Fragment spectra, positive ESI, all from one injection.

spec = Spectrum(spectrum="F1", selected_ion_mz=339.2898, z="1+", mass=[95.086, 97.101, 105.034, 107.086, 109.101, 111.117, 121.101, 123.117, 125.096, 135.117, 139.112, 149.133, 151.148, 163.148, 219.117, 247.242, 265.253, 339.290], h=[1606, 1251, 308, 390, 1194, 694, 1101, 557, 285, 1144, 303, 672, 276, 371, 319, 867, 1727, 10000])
Composition C21H39O3+; not identified further. It comes off at 28.3 min.
Assigned peaks: 339.290 precursor | 265.253 C18H33O+ loss of C3H6O2 | 247.242 C18H31+ loss of C3H8O3 | 163.148 C12H19+ | 151.148 C11H19+ | 149.133 C11H17+ | 139.112 C9H15O+ | 135.117 C10H15+ | 125.096 C8H13O+ | 123.117 C9H15+ | 121.101 C9H13+ | 111.117 C8H15+ | 109.101 C8H13+ | 107.086 C8H11+ | 105.034 C7H5O+ | 97.101 C7H13+ | 95.086 C7H11+

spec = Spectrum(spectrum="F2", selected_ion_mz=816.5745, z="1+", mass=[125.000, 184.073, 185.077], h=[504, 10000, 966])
[M+H]+ of PS 38:2, C44H82NO10P. It comes off at 28.8 min.
Assigned peaks: 184.073 C5H15NO4P+ | 125.000 C2H6O4P+

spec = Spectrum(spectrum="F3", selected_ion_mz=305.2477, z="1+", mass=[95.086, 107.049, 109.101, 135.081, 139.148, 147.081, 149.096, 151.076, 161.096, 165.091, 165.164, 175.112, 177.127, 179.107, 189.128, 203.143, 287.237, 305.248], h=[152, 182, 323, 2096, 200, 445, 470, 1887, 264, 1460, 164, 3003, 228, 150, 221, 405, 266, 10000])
Composition C20H33O2+; not identified further. It comes off at 28.9 min.
Assigned peaks: 305.248 precursor | 287.237 C20H31O+ loss of H2O | 203.143 C14H19O+ | 189.128 C13H17O+ | 179.107 C11H15O2+ | 177.127 C12H17O+ | 175.112 C12H15O+ | 165.164 C12H21+ | 165.091 C10H13O2+ | 161.096 C11H13O+ | 151.076 C9H11O2+ | 149.096 C10H13O+ | 147.081 C10H11O+ | 139.148 C10H19+ | 135.081 C9H11O+ | 109.101 C8H13+ | 107.049 C7H7O+ | 95.086 C7H11+

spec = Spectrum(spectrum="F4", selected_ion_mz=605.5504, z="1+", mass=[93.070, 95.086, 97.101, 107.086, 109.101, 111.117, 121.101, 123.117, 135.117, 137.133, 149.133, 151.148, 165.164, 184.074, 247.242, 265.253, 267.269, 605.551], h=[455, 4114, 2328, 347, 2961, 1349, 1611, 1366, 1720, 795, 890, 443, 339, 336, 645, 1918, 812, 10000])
C39H73O4+; most likely C39H74O5 as [M+H-H2O]+. No structure assigned. It comes off at 29.0 min.
Assigned peaks: 605.551 precursor | 267.269 C18H35O+ | 265.253 C18H33O+ | 247.242 C18H31+ | 165.164 C12H21+ | 151.148 C11H19+ | 149.133 C11H17+ | 137.133 C10H17+ | 135.117 C10H15+ | 123.117 C9H15+ | 121.101 C9H13+ | 111.117 C8H15+ | 109.101 C8H13+ | 107.086 C8H11+ | 97.101 C7H13+ | 95.086 C7H11+ | 93.070 C7H9+

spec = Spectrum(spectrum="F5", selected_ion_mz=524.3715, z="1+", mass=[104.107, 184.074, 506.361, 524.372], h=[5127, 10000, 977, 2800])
LPC 18:0, C26H54NO7P, [M+H]+; lysophosphatidylcholine by its class-specific fragments. It comes off at 29.0 min.
Assigned peaks: 524.372 precursor | 506.361 C26H53NO6P+ loss of H2O | 184.074 C5H15NO4P+ | 104.107 C5H14NO+

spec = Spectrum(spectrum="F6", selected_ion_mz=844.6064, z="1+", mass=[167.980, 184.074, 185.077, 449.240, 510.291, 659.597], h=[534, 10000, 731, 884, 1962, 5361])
Fragments are those of a phosphatidylserine. Mass fits PS 40:2, C46H86NO10P, as [M+H]+. Sum composition; the individual chains are not resolved. It comes off at 29.0 min.
Assigned peaks: 659.597 C43H79O4+

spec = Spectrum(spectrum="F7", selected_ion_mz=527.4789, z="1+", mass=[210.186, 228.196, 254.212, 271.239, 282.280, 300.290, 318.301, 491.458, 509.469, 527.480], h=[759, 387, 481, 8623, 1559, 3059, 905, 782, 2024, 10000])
C31H63N2O4+; most likely C31H62N2O4 as [M+H]+. No structure assigned. It comes off at 29.1 min.
Assigned peaks: 527.480 precursor | 509.469 C31H61N2O3+ loss of H2O | 491.458 C31H59N2O2+ loss of 2 H2O | 318.301 C18H40NO3+ | 300.290 C18H38NO2+ | 282.280 C18H36NO+ | 271.239 C15H31N2O2+ | 254.212 C15H28NO2+ | 228.196 C13H26NO2+ | 210.186 C13H24NO+

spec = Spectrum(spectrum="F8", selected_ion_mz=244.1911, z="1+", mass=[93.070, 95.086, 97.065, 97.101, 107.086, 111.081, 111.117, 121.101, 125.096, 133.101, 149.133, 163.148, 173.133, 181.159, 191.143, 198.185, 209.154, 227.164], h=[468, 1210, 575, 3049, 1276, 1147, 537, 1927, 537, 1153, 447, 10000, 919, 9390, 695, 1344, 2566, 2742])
Composition C13H26NO3+; not identified further. It comes off at 29.1 min.
Assigned peaks: 227.164 C13H23O3+ loss of NH3 | 209.154 C13H21O2+ loss of H2O + NH3 | 198.185 C12H24NO+ loss of CH2O2 | 191.143 C13H19O+ loss of 2 H2O + NH3 | 181.159 C12H21O+ loss of CH5NO2 | 173.133 C13H17+ loss of H9NO3 | 163.148 C12H19+ loss of CH7NO3 | 149.133 C11H17+ loss of C2H9NO3 | 133.101 C10H13+ | 125.096 C8H13O+ | 121.101 C9H13+ | 111.117 C8H15+ | 111.081 C7H11O+ | 107.086 C8H11+ | 97.101 C7H13+ | 97.065 C6H9O+ | 95.086 C7H11+ | 93.070 C7H9+

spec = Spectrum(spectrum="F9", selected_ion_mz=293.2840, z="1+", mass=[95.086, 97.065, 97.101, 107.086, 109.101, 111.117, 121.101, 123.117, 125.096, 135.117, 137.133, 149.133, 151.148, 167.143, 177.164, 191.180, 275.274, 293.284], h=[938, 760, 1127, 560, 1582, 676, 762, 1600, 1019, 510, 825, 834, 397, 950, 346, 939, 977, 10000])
Composition C20H37O+; not identified further. It comes off at 29.6 min.
Assigned peaks: 293.284 precursor | 275.274 C20H35+ loss of H2O | 191.180 C14H23+ | 177.164 C13H21+ | 167.143 C11H19O+ | 151.148 C11H19+ | 149.133 C11H17+ | 137.133 C10H17+ | 135.117 C10H15+ | 125.096 C8H13O+ | 123.117 C9H15+ | 121.101 C9H13+ | 111.117 C8H15+ | 109.101 C8H13+ | 107.086 C8H11+ | 97.101 C7H13+ | 97.065 C6H9O+ | 95.086 C7H11+

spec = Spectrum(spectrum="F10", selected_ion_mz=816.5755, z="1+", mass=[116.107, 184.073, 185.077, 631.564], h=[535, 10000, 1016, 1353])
[M+H]+ of PS 38:2, C44H82NO10P. It comes off at 29.7 min.
Assigned peaks: 631.564 C41H75O4+ | 184.073 C5H15NO4P+ | 116.107 C6H14NO+

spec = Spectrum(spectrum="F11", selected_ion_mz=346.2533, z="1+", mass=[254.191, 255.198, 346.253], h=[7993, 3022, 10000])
Best ion formula, uncertain: C25H32N+. It comes off at 30.1 min.
Assigned peaks: 346.253 precursor | 255.198 C18H25N+• | 254.191 C18H24N+ loss of C7H8

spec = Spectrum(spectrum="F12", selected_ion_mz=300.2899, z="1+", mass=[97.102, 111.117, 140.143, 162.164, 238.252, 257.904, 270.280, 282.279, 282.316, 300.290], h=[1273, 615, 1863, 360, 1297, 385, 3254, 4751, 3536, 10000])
C18H38NO2+; most likely C18H37NO2 as [M+H]+. No structure assigned. It comes off at 30.3 min.
Assigned peaks: 300.290 precursor | 282.279 C18H36NO+ loss of H2O | 270.280 C17H36NO+ loss of CH2O | 238.252 C16H32N+ loss of C2H6O2 | 140.143 C9H18N+ | 111.117 C8H15+ | 97.102 C7H13+

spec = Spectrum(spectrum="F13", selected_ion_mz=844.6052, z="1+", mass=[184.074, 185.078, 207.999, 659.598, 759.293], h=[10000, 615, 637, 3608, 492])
Level 3: PS 40:2 | C46H86NO10P | [M+H]+. It comes off at 30.6 min.
Assigned peaks: 659.598 C43H79O4+

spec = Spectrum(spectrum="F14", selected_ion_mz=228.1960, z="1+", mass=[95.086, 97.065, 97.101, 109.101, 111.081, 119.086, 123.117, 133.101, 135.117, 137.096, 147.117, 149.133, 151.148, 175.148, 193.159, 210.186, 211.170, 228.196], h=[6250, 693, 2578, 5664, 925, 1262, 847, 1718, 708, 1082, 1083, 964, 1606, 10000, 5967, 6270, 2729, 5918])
Composition C13H26NO2+; not identified further. Class: Fatty Acyls. It comes off at 30.7 min.
Assigned peaks: 228.196 precursor | 211.170 C13H23O2+ loss of NH3 | 210.186 C13H24NO+ loss of H2O | 193.159 C13H21O+ loss of H2O + NH3 | 175.148 C13H19+ loss of 2 H2O + NH3 | 151.148 C11H19+ loss of C2H7NO2 | 149.133 C11H17+ loss of C2H9NO2 | 147.117 C11H15+ loss of C2H11NO2 | 135.117 C10H15+ loss of C3H11NO2 | 133.101 C10H13+ loss of C3H13NO2 | 123.117 C9H15+ | 119.086 C9H11+ | 111.081 C7H11O+ | 109.101 C8H13+ | 97.101 C7H13+ | 97.065 C6H9O+ | 95.086 C7H11+

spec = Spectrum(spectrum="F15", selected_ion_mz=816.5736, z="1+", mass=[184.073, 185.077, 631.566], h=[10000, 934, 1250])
[M+H]+ of PS 38:2, C44H82NO10P. It comes off at 30.8 min.
Assigned peaks: 631.566 C41H75O4+ | 184.073 C5H15NO4P+

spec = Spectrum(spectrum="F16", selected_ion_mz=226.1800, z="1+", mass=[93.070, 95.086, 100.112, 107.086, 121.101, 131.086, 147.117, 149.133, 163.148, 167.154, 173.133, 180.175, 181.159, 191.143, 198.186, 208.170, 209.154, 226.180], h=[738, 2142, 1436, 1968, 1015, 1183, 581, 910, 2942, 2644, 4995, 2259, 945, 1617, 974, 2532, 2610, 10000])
Composition C13H24NO2+; not identified further. It comes off at 30.8 min.
Assigned peaks: 226.180 precursor | 209.154 C13H21O2+ loss of NH3 | 208.170 C13H22NO+ loss of H2O | 198.186 C12H24NO+ loss of CO | 191.143 C13H19O+ loss of H2O + NH3 | 181.159 C12H21O+ loss of CH3NO | 180.175 C12H22N+ loss of CH2O2 | 173.133 C13H17+ loss of 2 H2O + NH3 | 163.148 C12H19+ loss of CH5NO2 | 149.133 C11H17+ loss of C2H7NO2 | 147.117 C11H15+ loss of C2H9NO2 | 131.086 C10H11+ loss of C3H13NO2 | 121.101 C9H13+ | 107.086 C8H11+ | 100.112 C6H14N+ | 95.086 C7H11+ | 93.070 C7H9+

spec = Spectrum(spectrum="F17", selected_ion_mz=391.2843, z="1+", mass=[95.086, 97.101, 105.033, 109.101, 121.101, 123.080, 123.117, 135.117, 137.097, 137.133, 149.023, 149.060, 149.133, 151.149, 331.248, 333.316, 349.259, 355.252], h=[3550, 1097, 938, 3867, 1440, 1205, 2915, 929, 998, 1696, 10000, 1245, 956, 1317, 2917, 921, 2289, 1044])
C24H39O4+; most likely C24H38O4 as [M+H]+. No structure assigned. It comes off at 30.9 min.
Assigned peaks: 151.149 C11H19+ | 149.133 C11H17+ | 149.060 C9H9O2+ | 149.023 C8H5O3+ | 137.133 C10H17+ | 137.097 C9H13O+ | 135.117 C10H15+ | 123.117 C9H15+ | 123.080 C8H11O+ | 121.101 C9H13+ | 109.101 C8H13+ | 105.033 C7H5O+ | 97.101 C7H13+ | 95.086 C7H11+
Candidates for C24H38O4 [M+H]+, with the chance of each: 0.14 Dioctyl Phthalate, CCCCCCCCOC(=O)c1ccccc1C(=O)OCCCCCCCC | 0.86 none of these

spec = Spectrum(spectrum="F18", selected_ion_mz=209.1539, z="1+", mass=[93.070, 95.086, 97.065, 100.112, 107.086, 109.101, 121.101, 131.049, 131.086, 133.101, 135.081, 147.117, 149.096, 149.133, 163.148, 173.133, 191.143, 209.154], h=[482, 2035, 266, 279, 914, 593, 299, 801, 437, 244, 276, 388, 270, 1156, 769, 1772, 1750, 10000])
Composition C13H21O2+; not identified further. It comes off at 31.0 min.
Assigned peaks: 209.154 precursor | 191.143 C13H19O+ loss of H2O | 173.133 C13H17+ loss of 2 H2O | 163.148 C12H19+ loss of CH2O2 | 149.133 C11H17+ loss of C2H4O2 | 149.096 C10H13O+ loss of C3H8O | 147.117 C11H15+ loss of C2H6O2 | 135.081 C9H11O+ loss of C4H10O | 133.101 C10H13+ loss of C3H8O2 | 131.086 C10H11+ loss of C3H10O2 | 121.101 C9H13+ loss of C4H8O2 | 109.101 C8H13+ | 107.086 C8H11+ | 97.065 C6H9O+ | 95.086 C7H11+ | 93.070 C7H9+

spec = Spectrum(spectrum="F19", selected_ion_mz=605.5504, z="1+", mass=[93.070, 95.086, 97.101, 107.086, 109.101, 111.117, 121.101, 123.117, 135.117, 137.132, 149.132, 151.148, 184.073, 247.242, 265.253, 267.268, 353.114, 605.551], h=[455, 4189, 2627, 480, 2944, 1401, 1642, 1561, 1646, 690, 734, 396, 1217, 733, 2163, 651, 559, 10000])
C39H73O4+; most likely C39H74O5 as [M+H-H2O]+. No structure assigned. It comes off at 31.0 min.
Assigned peaks: 605.551 precursor | 267.268 C18H35O+ | 265.253 C18H33O+ | 247.242 C18H31+ | 184.073 C9H12O4+• | 151.148 C11H19+ | 149.132 C11H17+ | 137.132 C10H17+ | 135.117 C10H15+ | 123.117 C9H15+ | 121.101 C9H13+ | 111.117 C8H15+ | 109.101 C8H13+ | 107.086 C8H11+ | 97.101 C7H13+ | 95.086 C7H11+ | 93.070 C7H9+

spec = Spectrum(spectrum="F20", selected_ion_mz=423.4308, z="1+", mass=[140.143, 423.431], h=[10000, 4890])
C27H55N2O+; most likely C27H54N2O as [M+H]+. No structure assigned. It comes off at 31.6 min.
Assigned peaks: 423.431 precursor | 140.143 C9H18N+
Candidates for C27H54N2O [M+H]+, with the chance of each: 0.35 N-(2,2,6,6-tetramethylpiperidin-4-yl)octadecanamide, CCCCCCCCCCCCCCCCCC(=O)NC1CC(C)(C)NC(C)(C)C1 | 0.65 none of these

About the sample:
Organism: Homo sapiens
MS platform: LTQ Orbitrap Velos
Extract: MPLEx chloroform/methanol, lipid phase
Method: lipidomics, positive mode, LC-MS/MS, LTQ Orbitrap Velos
Treatment: mock infection
Material: primary human airway epithelial cells
Time: 36 h
Project: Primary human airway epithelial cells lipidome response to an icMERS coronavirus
